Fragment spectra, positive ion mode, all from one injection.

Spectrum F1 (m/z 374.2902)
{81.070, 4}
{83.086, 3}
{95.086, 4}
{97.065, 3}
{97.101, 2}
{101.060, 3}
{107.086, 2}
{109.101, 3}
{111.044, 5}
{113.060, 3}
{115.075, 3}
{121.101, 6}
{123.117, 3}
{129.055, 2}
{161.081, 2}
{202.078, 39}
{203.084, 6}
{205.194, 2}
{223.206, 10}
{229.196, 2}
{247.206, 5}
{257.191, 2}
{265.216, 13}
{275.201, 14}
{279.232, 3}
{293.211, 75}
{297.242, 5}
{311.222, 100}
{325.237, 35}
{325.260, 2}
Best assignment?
Likely formula C20H36O5 ([M+NH4]+, ion C20H40NO5+). Confidence 0.97. Observed at 10.5 min.
Peak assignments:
  81.070: C6H9+
  95.086: C7H11+
  111.044: C6H7O2+
  121.101: C9H13+
  223.206: C15H27O+
  247.206: C17H27O+
  265.216: C17H29O2+
  275.201: C18H27O2+ (loss of C2H13NO3)
  293.211: C18H29O3+ (loss of C2H11NO2)
  297.242: C18H33O3+ (loss of C2H7NO2)
  311.222: C18H31O4+ (loss of C2H9NO)
  325.237: C19H33O4+ (loss of CH7NO)

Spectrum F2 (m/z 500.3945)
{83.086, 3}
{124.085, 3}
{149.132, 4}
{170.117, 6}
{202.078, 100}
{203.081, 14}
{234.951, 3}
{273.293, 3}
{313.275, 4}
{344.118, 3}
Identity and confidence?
Not annotated. Observed at 10.6 min.

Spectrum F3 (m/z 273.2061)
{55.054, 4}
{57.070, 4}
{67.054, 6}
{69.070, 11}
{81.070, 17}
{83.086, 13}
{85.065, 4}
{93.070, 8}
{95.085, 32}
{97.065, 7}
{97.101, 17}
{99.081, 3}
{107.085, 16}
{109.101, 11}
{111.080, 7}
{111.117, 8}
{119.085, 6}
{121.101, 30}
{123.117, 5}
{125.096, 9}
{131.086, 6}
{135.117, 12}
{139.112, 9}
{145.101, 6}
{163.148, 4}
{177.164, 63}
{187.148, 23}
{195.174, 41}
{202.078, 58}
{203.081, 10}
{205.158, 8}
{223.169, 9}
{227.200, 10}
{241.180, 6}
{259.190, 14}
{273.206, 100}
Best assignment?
The ion is C15H29O4+. Confidence 1.00. Observed at 10.6 min.
Peak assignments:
  55.054: C4H7+
  57.070: C4H9+
  67.054: C5H7+
  69.070: C5H9+
  81.070: C6H9+
  83.086: C6H11+
  85.065: C5H9O+
  93.070: C7H9+
  95.085: C7H11+
  97.065: C6H9O+
  97.101: C7H13+
  99.081: C6H11O+
  107.085: C8H11+
  109.101: C8H13+
  111.080: C7H11O+
  111.117: C8H15+
  119.085: C9H11+
  121.101: C9H13+
  123.117: C9H15+
  125.096: C8H13O+
  131.086: C10H11+
  135.117: C10H15+
  139.112: C9H15O+
  145.101: C11H13+
  163.148: C12H19+
  177.164: C13H21+ (loss of C2H8O4)
  187.148: C14H19+ (loss of CH10O4)
  195.174: C13H23O+ (loss of C2H6O3)
  205.158: C14H21O+ (loss of CH8O3)
  223.169: C14H23O2+ (loss of CH6O2)
  227.200: C14H27O2+ (loss of CH2O2)
  241.180: C14H25O3+ (loss of CH4O)
  259.190: C14H27O4+ (loss of CH2)
  273.206: C15H29O4+ precursor

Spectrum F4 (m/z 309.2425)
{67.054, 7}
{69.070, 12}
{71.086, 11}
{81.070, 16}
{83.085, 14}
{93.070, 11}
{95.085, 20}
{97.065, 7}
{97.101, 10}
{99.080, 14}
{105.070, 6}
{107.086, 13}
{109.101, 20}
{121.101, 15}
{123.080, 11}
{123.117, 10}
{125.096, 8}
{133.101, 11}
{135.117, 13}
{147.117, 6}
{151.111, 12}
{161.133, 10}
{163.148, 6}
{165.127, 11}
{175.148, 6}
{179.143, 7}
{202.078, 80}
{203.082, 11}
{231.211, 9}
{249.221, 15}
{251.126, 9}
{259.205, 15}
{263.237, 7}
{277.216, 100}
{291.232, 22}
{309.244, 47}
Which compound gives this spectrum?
The ion is C19H33O3+. Confidence 1.00. Observed at 10.7 min.
Peak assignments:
  67.054: C5H7+
  69.070: C5H9+
  71.086: C5H11+
  81.070: C6H9+
  83.085: C6H11+
  93.070: C7H9+
  95.085: C7H11+
  97.065: C6H9O+
  97.101: C7H13+
  99.080: C6H11O+
  105.070: C8H9+
  107.086: C8H11+
  109.101: C8H13+
  121.101: C9H13+
  123.080: C8H11O+
  123.117: C9H15+
  125.096: C8H13O+
  133.101: C10H13+
  135.117: C10H15+
  147.117: C11H15+
  151.111: C10H15O+
  161.133: C12H17+
  163.148: C12H19+
  165.127: C11H17O+
  175.148: C13H19+
  179.143: C12H19O+
  231.211: C17H27+ (loss of C2H6O3)
  249.221: C17H29O+ (loss of C2H4O2)
  259.205: C18H27O+ (loss of CH6O2)
  263.237: C18H31O+ (loss of CH2O2)
  277.216: C18H29O2+ (loss of CH4O)
  291.232: C19H31O2+ (loss of H2O)
  309.244: C19H33O3+ precursor

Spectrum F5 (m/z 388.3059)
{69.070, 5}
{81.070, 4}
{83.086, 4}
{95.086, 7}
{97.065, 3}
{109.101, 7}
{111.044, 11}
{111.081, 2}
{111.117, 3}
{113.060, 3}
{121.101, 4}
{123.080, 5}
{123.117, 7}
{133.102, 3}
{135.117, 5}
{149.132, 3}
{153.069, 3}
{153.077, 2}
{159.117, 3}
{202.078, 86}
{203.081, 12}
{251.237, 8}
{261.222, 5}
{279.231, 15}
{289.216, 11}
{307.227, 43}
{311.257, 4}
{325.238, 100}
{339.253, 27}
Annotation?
Likely formula C21H38O5 ([M+NH4]+, ion C21H42NO5+). Confidence 0.90. Observed at 10.9 min.
Peak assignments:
  69.070: C5H9+
  81.070: C6H9+
  83.086: C6H11+
  95.086: C7H11+
  109.101: C8H13+
  111.044: C6H7O2+
  121.101: C9H13+
  123.080: C8H11O+
  123.117: C9H15+
  135.117: C10H15+
  251.237: C17H31O+
  261.222: C18H29O+
  279.231: C18H31O2+
  289.216: C19H29O2+ (loss of C2H13NO3)
  307.227: C19H31O3+ (loss of C2H11NO2)
  325.238: C19H33O4+ (loss of C2H9NO)
  339.253: C20H35O4+ (loss of CH7NO)

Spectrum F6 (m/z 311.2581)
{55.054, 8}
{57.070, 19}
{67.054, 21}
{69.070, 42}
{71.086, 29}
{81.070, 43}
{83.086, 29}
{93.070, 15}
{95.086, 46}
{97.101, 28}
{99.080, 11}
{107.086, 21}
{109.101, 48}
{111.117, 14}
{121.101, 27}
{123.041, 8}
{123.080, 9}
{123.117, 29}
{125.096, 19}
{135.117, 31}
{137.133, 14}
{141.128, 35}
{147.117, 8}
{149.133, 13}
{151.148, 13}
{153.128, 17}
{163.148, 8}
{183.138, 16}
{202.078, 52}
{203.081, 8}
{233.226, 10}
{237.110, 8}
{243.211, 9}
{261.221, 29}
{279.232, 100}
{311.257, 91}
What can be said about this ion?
The ion is C19H35O3+. Confidence 1.00. Observed at 10.9 min.
Peak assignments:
  55.054: C4H7+
  57.070: C4H9+
  67.054: C5H7+
  69.070: C5H9+
  71.086: C5H11+
  81.070: C6H9+
  83.086: C6H11+
  93.070: C7H9+
  95.086: C7H11+
  97.101: C7H13+
  99.080: C6H11O+
  107.086: C8H11+
  109.101: C8H13+
  111.117: C8H15+
  121.101: C9H13+
  123.080: C8H11O+
  123.117: C9H15+
  125.096: C8H13O+
  135.117: C10H15+
  137.133: C10H17+
  141.128: C9H17O+
  147.117: C11H15+
  149.133: C11H17+
  151.148: C11H19+
  153.128: C10H17O+
  163.148: C12H19+
  183.138: C11H19O2+
  233.226: C17H29+ (loss of C2H6O3)
  243.211: C18H27+ (loss of CH8O3)
  261.221: C18H29O+ (loss of CH6O2)
  279.232: C18H31O2+ (loss of CH4O)
  311.257: C19H35O3+ precursor

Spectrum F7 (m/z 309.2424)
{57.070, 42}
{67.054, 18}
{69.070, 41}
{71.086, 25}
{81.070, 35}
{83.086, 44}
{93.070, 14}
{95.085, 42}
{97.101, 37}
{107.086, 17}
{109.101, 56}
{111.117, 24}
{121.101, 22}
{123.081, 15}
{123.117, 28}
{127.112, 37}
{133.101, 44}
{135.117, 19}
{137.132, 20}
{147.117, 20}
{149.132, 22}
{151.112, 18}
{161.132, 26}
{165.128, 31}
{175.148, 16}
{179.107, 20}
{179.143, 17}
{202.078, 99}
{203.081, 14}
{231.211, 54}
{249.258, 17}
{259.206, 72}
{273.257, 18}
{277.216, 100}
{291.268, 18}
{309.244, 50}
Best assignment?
The ion is C19H33O3+. Confidence 1.00. Observed at 10.9 min.
Peak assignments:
  57.070: C4H9+
  67.054: C5H7+
  69.070: C5H9+
  71.086: C5H11+
  81.070: C6H9+
  83.086: C6H11+
  93.070: C7H9+
  95.085: C7H11+
  97.101: C7H13+
  107.086: C8H11+
  109.101: C8H13+
  111.117: C8H15+
  121.101: C9H13+
  123.081: C8H11O+
  123.117: C9H15+
  127.112: C8H15O+
  133.101: C10H13+
  135.117: C10H15+
  137.132: C10H17+
  147.117: C11H15+
  149.132: C11H17+
  151.112: C10H15O+
  161.132: C12H17+
  165.128: C11H17O+
  175.148: C13H19+
  179.107: C11H15O2+
  179.143: C12H19O+
  231.211: C17H27+ (loss of C2H6O3)
  259.206: C18H27O+ (loss of CH6O2)
  277.216: C18H29O2+ (loss of CH4O)
  309.244: C19H33O3+ precursor

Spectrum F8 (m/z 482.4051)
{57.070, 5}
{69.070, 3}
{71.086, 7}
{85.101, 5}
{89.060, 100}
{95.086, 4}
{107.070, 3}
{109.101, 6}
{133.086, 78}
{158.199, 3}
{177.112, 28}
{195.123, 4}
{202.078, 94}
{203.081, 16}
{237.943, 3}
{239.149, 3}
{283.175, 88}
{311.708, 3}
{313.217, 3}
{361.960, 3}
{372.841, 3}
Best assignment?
Likely formula C25H52O7 ([M+NH4]+, ion C25H56NO7+). Likely class: Organooxygen compounds. Confidence 0.97. Observed at 11.0 min.
Ranked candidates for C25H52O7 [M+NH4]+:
  CCCCCCCCCCCCCOCCOCCOCCOCCOCCOCCO: 0.17
  CCCCCCCCCCCC(C)OCCOCCOCCOCCOCCOCCO (in silico): 0.06
  not listed: 0.77
Peak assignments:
  57.070: C4H9+
  71.086: C5H11+
  85.101: C6H13+
  109.101: C8H13+
  195.123: C8H19O5+
  283.175: C12H27O7+

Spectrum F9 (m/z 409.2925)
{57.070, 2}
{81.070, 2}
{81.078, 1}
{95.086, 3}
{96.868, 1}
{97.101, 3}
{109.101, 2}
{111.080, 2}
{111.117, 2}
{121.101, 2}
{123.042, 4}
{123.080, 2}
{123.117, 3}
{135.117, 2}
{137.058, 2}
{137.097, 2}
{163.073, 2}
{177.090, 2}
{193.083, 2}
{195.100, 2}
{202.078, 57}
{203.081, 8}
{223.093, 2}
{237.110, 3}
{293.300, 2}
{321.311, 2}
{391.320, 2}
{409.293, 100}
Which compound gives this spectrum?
Unassigned. Observed at 11.1 min.

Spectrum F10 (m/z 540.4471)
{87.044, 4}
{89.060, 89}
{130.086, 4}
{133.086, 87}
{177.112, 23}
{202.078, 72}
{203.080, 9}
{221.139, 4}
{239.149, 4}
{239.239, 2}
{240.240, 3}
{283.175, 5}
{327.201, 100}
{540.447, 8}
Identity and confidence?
Likely formula C28H58O8 ([M+NH4]+, ion C28H62NO8+). Likely class: Organooxygen compounds. Confidence 0.93. Observed at 11.2 min.
Ranked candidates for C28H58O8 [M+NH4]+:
  CCCCCCCCCCCCCCOCCOCCOCCOCCOCCOCCOCCO: 0.46
  CCCCCCCCCCCCC(C)OCCOCCOCCOCCOCCOCCOCCO (in silico): 0.03
  not listed: 0.51
Peak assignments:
  283.175: C12H27O7+
  327.201: C14H31O8+
  540.447: C28H62NO8+ precursor

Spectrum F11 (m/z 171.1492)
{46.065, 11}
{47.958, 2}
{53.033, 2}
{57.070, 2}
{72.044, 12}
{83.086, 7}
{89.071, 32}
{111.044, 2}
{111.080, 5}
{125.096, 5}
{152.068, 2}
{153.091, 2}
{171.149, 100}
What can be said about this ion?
Likely formula C9H18N2O ([M+H]+, ion C9H19N2O+). Confidence 0.96. Observed at 11.2 min.
Ranked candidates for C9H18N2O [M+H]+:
  3-Cyclohexyl-1,1-dimethylurea, CN(C)C(=O)NC1CCCCC1: 0.44
  not listed: 0.56
Peak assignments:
  46.065: C2H8N+
  57.070: C4H9+
  72.044: C3H6NO+ (loss of C6H13N)
  83.086: C6H11+ (loss of C3H8N2O)
  89.071: C3H9N2O+ (loss of C6H10)
  111.080: C7H11O+ (loss of C2H8N2)
  125.096: C8H13O+ (loss of CH6N2)
  171.149: C9H19N2O+ precursor

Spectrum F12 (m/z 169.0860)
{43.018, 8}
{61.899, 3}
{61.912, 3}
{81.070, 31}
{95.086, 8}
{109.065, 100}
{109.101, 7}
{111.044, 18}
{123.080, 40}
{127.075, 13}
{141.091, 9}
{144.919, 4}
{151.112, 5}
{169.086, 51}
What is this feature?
Likely formula C9H12O3 ([M+H]+, ion C9H13O3+). Confidence 0.83. Observed at 11.2 min.
Ranked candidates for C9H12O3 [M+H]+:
  3-methyl-2-(3-oxobutyl)-2H-furan-5-one, CC(=O)CCC1OC(=O)C=C1C: 0.27
  3,5-dimethyl-5-(2-oxopropyl)furan-2-one, CC(=O)CC1(C)C=C(C)C(=O)O1: 0.14
  CC(=O)CCC1=C(C)COC1=O (in silico): 0.05
  not listed: 0.54
Peak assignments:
  43.018: C2H3O+
  81.070: C6H9+ (loss of C3H4O3)
  95.086: C7H11+ (loss of C2H2O3)
  109.065: C7H9O+ (loss of C2H4O2)
  111.044: C6H7O2+ (loss of C3H6O)
  123.080: C8H11O+ (loss of CH2O2)
  127.075: C7H11O2+ (loss of C2H2O)
  141.091: C8H13O2+ (loss of CO)
  169.086: C9H13O3+ precursor

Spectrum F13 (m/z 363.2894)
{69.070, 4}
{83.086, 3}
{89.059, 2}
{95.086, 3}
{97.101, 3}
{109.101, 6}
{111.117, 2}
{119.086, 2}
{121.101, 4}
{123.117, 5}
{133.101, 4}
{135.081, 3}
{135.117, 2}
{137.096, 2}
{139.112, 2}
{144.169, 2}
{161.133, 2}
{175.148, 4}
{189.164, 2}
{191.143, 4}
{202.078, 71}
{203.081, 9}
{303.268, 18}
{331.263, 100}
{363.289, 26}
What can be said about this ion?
The ion is C23H39O3+. Confidence 0.98. Observed at 11.3 min.
Peak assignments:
  109.101: C8H13+
  121.101: C9H13+
  123.117: C9H15+
  133.101: C10H13+
  191.143: C13H19O+
  303.268: C21H35O+ (loss of C2H4O2)
  331.263: C22H35O2+ (loss of CH4O)
  363.289: C23H39O3+ precursor

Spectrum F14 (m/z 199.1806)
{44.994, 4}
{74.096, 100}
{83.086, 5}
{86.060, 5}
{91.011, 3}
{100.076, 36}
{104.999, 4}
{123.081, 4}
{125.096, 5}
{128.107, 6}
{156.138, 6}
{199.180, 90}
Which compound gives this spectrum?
Likely formula C11H22N2O ([M+H]+, ion C11H23N2O+). Likely class: Organic carbonic acids and derivatives. Confidence 0.93. Observed at 11.4 min.
Ranked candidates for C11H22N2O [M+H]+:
  3-cyclohexyl-1,1-diethylurea, CCN(CC)C(=O)NC1CCCCC1: 0.20
  not listed: 0.80
Peak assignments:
  74.096: C4H12N+
  83.086: C6H11+
  86.060: C4H8NO+
  100.076: C5H10NO+ (loss of C6H13N)
  125.096: C8H13O+ (loss of C3H10N2)
  128.107: C7H14NO+ (loss of C4H9N)
  156.138: C9H18NO+ (loss of C2H5N)
  199.180: C11H23N2O+ precursor

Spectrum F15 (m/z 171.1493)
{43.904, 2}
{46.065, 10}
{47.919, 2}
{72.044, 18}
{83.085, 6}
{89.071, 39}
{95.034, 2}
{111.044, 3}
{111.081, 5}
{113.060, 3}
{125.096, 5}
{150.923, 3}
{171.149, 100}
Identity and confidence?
Likely formula C9H18N2O ([M+H]+, ion C9H19N2O+). Confidence 0.95. Observed at 11.4 min.
Ranked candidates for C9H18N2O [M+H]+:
  3-Cyclohexyl-1,1-dimethylurea, CN(C)C(=O)NC1CCCCC1: 0.43
  not listed: 0.57
Peak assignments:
  46.065: C2H8N+
  72.044: C3H6NO+ (loss of C6H13N)
  83.085: C6H11+ (loss of C3H8N2O)
  89.071: C3H9N2O+ (loss of C6H10)
  111.081: C7H11O+ (loss of C2H8N2)
  125.096: C8H13O+ (loss of CH6N2)
  171.149: C9H19N2O+ precursor

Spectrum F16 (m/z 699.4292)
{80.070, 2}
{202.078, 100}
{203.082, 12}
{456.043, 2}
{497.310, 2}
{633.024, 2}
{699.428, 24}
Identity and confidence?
Unassigned. Observed at 11.4 min.

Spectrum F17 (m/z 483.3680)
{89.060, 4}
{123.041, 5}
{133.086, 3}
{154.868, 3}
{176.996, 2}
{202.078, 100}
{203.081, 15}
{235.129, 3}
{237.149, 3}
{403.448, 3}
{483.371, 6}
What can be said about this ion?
Not annotated. Observed at 11.5 min.

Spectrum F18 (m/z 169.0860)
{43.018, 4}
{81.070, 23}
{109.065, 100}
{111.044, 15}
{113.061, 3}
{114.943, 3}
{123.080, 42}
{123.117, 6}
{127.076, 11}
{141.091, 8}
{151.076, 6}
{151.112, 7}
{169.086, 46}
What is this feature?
Likely formula C9H12O3 ([M+H]+, ion C9H13O3+). Confidence 0.83. Observed at 11.5 min.
Ranked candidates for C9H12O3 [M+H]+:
  3-methyl-2-(3-oxobutyl)-2H-furan-5-one, CC(=O)CCC1OC(=O)C=C1C: 0.27
  3,5-dimethyl-5-(2-oxopropyl)furan-2-one, CC(=O)CC1(C)C=C(C)C(=O)O1: 0.14
  CC(=O)CCC1=C(C)COC1=O (in silico): 0.05
  not listed: 0.54
Peak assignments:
  43.018: C2H3O+
  81.070: C6H9+ (loss of C3H4O3)
  109.065: C7H9O+ (loss of C2H4O2)
  111.044: C6H7O2+ (loss of C3H6O)
  123.080: C8H11O+ (loss of CH2O2)
  127.076: C7H11O2+ (loss of C2H2O)
  141.091: C8H13O2+ (loss of CO)
  151.076: C9H11O2+ (loss of H2O)
  169.086: C9H13O3+ precursor

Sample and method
Listed for the study as a whole: Synechococcus, environmental samples
Instrument: Orbitrap Exploris 480
Method: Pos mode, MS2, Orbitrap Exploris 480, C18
Material: DOM extract with medium algal extract (15 ug)
Project: DOM Interlab Ring Trial LCMS - Lab 26
Tags: LCMS, DOM, Algal, Interlab
